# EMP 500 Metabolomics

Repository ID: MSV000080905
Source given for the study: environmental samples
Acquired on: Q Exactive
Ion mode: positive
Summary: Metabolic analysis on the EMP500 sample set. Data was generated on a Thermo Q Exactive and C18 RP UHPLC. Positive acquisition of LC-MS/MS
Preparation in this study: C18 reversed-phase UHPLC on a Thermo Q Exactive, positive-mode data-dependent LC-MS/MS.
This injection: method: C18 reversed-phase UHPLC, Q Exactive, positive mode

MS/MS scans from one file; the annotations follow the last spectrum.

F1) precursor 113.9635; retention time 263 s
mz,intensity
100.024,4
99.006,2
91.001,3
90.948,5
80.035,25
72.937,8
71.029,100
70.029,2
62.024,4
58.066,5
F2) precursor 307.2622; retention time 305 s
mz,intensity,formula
307.262,36,C20H35O2+ precursor
149.023,73,
123.117,19,C9H15+
109.101,47,C8H13+
95.085,100,C7H11+
87.044,15,C4H7O2+
81.070,87,C6H9+
80.948,51,
67.055,41,C5H7+
57.070,15,C4H9+
F3) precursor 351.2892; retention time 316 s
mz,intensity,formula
333.278,84,C22H37O2+ (loss of H2O)
149.132,46,C11H17+
135.117,62,C10H15+
121.101,74,C9H13+
109.101,61,C8H13+
107.086,50,C8H11+
95.086,100,C7H11+
93.070,44,C7H9+
81.070,100,C6H9+
67.055,56,C5H7+
F4) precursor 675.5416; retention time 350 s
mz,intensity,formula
534.525,100,C35H68NO2+
516.517,82,
306.315,40,C21H40N+
292.299,70,C20H38N+
266.248,16,C17H32NO+
252.233,14,C16H30NO+
95.085,11,C7H11+
69.070,14,C5H9+
67.055,12,C5H7+
57.070,11,C4H9+

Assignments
F1 (113.9635): Not annotated.
F2 (307.2622): Composition C20H35O2+; not identified further.
F3 (351.2892): Composition C22H39O3+; not identified further.
F4 (675.5416): Ion C37H76N2O6P+, likely [M+H]+ of C37H75N2O6P; structure open. Class: Organic phosphoric acids and derivatives.
